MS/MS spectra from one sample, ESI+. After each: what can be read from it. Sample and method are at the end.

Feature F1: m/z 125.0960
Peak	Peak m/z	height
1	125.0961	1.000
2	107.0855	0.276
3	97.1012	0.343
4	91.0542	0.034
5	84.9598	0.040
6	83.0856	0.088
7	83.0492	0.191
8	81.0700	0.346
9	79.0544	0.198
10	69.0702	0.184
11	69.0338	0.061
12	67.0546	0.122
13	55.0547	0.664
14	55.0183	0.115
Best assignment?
Ion formula C8H13O+; adduct and structure open. May be an in-source fragment. Elutes at 175 s.
Peak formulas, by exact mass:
  55.0183: C3H3O+ (C5H10 lost)
  55.0547: C4H7+ (C4H6O lost)
  67.0546: C5H7+ (C3H6O lost)
  69.0338: C4H5O+ (C4H8 lost)
  69.0702: C5H9+ (C3H4O lost)
  79.0544: C6H7+ (C2H6O lost)
  81.0700: C6H9+ (C2H4O lost)
  83.0492: C5H7O+ (C3H6 lost)
  83.0856: C6H11+ (C2H2O lost)
  91.0542: C7H7+ (CH6O lost)
  97.1012: C7H13+ (CO lost)
  107.0855: C8H11+ (H2O lost)
  125.0961: C8H13O+ precursor

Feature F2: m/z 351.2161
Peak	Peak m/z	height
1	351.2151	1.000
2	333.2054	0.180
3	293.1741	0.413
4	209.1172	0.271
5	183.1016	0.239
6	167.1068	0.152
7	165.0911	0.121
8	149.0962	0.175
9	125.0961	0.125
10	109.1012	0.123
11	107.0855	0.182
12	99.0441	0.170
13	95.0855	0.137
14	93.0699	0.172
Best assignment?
Ion formula C20H31O5+; adduct and structure open. Elutes at 175 s.
Peak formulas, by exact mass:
  93.0699: C7H9+
  95.0855: C7H11+
  99.0441: C5H7O2+
  107.0855: C8H11+
  109.1012: C8H13+
  125.0961: C8H13O+
  149.0962: C10H13O+
  165.0911: C10H13O2+
  167.1068: C10H15O2+
  183.1016: C10H15O3+
  209.1172: C12H17O3+
  293.1741: C17H25O4+ (C3H6O lost)
  333.2054: C20H29O4+ (H2O lost)
  351.2151: C20H31O5+ precursor

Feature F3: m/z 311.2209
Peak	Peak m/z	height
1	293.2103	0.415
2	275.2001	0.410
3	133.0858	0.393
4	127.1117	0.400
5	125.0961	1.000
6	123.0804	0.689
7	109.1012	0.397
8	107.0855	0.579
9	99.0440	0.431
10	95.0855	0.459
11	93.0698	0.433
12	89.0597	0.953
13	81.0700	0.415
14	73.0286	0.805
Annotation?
Ion C18H31O4+, likely [M+H]+ of C18H30O4; structure open. Elutes at 175 s.
Peak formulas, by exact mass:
  73.0286: C3H5O2+
  81.0700: C6H9+
  93.0698: C7H9+
  95.0855: C7H11+
  99.0440: C5H7O2+
  107.0855: C8H11+
  109.1012: C8H13+
  123.0804: C8H11O+
  125.0961: C8H13O+
  127.1117: C8H15O+
  275.2001: C18H27O2+ (2 H2O lost)
  293.2103: C18H29O3+ (H2O lost)

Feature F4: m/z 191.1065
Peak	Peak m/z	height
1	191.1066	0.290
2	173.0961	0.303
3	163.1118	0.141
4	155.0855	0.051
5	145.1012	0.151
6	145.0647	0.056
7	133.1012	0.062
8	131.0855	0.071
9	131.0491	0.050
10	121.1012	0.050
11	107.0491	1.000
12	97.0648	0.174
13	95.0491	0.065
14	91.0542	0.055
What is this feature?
Ion formula C12H15O2+; adduct and structure open. Elutes at 173 s.
Peak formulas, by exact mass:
  91.0542: C7H7+
  95.0491: C6H7O+ (C6H8O lost)
  97.0648: C6H9O+ (C6H6O lost)
  107.0491: C7H7O+ (C5H8O lost)
  121.1012: C9H13+ (C3H2O2 lost)
  131.0491: C9H7O+ (C3H8O lost)
  131.0855: C10H11+ (C2H4O2 lost)
  133.1012: C10H13+ (C2H2O2 lost)
  145.0647: C10H9O+ (C2H6O lost)
  145.1012: C11H13+ (CH2O2 lost)
  155.0855: C12H11+ (2 H2O lost)
  163.1118: C11H15O+ (CO lost)
  173.0961: C12H13O+ (H2O lost)
  191.1066: C12H15O2+ precursor

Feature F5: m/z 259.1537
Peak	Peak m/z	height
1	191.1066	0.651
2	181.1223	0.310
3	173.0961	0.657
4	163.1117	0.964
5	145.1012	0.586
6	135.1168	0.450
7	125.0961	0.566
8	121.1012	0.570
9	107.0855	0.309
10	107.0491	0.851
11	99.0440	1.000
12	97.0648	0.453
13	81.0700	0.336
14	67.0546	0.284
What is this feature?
Ion C13H23O5+, likely [M+H]+ of C13H22O5; structure open. Elutes at 173 s.
Peak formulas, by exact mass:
  67.0546: C5H7+
  81.0700: C6H9+
  97.0648: C6H9O+
  99.0440: C5H7O2+
  107.0491: C7H7O+
  107.0855: C8H11+
  121.1012: C9H13+
  125.0961: C8H13O+
  135.1168: C10H15+
  145.1012: C11H13+
  163.1117: C11H15O+ (C2H8O4 lost)
  173.0961: C12H13O+ (CH10O4 lost)
  181.1223: C11H17O2+ (C2H6O3 lost)
  191.1066: C12H15O2+ (CH8O3 lost)

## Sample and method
Source given for the study: environmental samples
Acquired on: Q Exactive
Preparation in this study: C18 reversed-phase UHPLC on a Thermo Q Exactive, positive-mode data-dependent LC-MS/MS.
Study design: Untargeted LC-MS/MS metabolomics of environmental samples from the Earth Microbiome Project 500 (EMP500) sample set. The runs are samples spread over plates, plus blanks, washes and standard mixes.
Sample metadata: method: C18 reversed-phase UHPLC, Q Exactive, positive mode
Title: EMP 500 Metabolomics
